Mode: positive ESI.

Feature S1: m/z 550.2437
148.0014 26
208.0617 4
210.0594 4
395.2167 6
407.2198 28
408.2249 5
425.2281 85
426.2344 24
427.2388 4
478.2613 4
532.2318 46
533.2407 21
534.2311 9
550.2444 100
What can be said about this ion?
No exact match. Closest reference: a known compound, CC(CCC(=O)NCCS(=O)(=O)O)C1CCC2C3C(O)CC4CC(=O)CCC4(C)C3CC(O)C12C ([M+Na]+ 536.2652), shifted by +13.9793 (+O -H2). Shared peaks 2, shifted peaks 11. Likely C26H41NO8S, observed as [M+Na]+. The formula is firmer than the structure. RT 214 s.
Annotated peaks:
532.2318 C26H39NNaO7S+
550.2444 C26H41NNaO8S+ (precursor)

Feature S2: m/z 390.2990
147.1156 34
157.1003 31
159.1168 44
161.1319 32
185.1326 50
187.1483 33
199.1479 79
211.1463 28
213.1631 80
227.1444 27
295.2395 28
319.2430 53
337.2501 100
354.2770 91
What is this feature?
The ion is C24H40NO3+. Class: Steroids and steroid derivatives. RT 279 s.
Annotated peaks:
147.1156 C11H15+
157.1003 C12H13+
159.1168 C12H15+
161.1319 C12H17+
185.1326 C14H17+
187.1483 C14H19+
199.1479 C15H19+
211.1463 C16H19+
213.1631 C16H21+
295.2395 C22H31+
319.2430 C24H31+
337.2501 C24H33O+
354.2770 C24H36NO+

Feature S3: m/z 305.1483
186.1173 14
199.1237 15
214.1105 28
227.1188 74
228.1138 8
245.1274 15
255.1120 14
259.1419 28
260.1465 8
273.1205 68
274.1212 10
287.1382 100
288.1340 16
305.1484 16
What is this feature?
Tentative composition C16H21N2O4+. RT 198 s.
Annotated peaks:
199.1237 C13H15N2+
227.1188 C14H15N2O+
245.1274 C14H17N2O2+
255.1120 C15H15N2O2+
259.1419 C15H19N2O2+
273.1205 C15H17N2O3+
287.1382 C16H19N2O3+
305.1484 C16H21N2O4+ (precursor)

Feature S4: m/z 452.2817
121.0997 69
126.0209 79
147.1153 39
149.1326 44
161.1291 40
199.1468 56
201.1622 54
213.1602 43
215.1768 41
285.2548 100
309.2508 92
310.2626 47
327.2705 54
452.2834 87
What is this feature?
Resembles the [M+H]+ spectrum of FA 22:6 amide of taurine (m/z 436.2516); the precursor differs by +CH4. (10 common, 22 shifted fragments) Likely C25H41NO4S, observed as [M+H]+. The link is tentative. RT 291 s.
Annotated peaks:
121.0997 C9H13+
126.0209 C2H8NO3S+
147.1153 C11H15+
149.1326 C11H17+
199.1468 C15H19+
201.1622 C15H21+
215.1768 C16H23+
285.2548 C21H33+
452.2834 C25H42NO4S+ (precursor)

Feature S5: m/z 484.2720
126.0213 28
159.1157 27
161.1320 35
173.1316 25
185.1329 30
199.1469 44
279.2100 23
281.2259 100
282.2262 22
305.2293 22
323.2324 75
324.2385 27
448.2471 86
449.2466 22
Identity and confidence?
The ion is C25H42NO6S+. Class: Steroids and steroid derivatives. RT 204 s.
Annotated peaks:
126.0213 C2H8NO3S+
159.1157 C12H15+
161.1320 C12H17+
173.1316 C13H17+
185.1329 C14H17+
199.1469 C15H19+
281.2259 C21H29+
282.2262 C17H32NS+
448.2471 C25H38NO4S+

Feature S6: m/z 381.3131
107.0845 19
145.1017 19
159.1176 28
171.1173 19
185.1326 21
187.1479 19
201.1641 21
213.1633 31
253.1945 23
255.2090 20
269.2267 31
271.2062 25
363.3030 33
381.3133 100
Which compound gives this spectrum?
The ion is C27H41O+. May be an in-source fragment. RT 294 s.
Annotated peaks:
107.0845 C8H11+
145.1017 C11H13+
159.1176 C12H15+
171.1173 C13H15+
185.1326 C14H17+
187.1479 C14H19+
201.1641 C15H21+
213.1633 C16H21+
253.1945 C19H25+
255.2090 C19H27+
269.2267 C20H29+
271.2062 C19H27O+
363.3030 C27H39+
381.3133 C27H41O+ (precursor)

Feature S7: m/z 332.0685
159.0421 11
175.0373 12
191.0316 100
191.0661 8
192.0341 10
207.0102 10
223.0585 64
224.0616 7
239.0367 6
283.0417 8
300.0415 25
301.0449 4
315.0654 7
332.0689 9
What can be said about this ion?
C15H14N3O4S+; most likely C15H13N3O4S as [M+H]+. No structure assigned. Class: Benzimidazoles. RT 183 s.
Annotated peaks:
207.0102 C10H7O3S+
239.0367 C11H11O4S+
300.0415 C14H10N3O3S+
332.0689 C15H14N3O4S+ (precursor)
Possible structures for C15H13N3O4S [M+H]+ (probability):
0.15 COC(=O)Nc1nc2ccc(S(=O)c3ccc(O)cc3)cc2[nH]1
0.85 none of these

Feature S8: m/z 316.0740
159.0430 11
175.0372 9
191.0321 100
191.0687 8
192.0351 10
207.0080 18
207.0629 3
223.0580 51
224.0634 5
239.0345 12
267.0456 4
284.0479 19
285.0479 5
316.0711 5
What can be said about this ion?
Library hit: Oxfendazole; C15H13N3O3S; [M+H]+; COC(=O)Nc1nc2cc(S(=O)c3ccccc3)ccc2[nH]1. Class: Benzimidazoles. RT 211 s.
Annotated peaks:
159.0430 C10H7O2+
284.0479 C14H10N3O2S+
316.0711 C15H14N3O3S+ (precursor)

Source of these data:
Source given for the study: animalia
Mass spectrometer: maXis
Preparation in this study: Bile extracts, positive mode LC-MS/MS on a Bruker maXis instrument.
Sample: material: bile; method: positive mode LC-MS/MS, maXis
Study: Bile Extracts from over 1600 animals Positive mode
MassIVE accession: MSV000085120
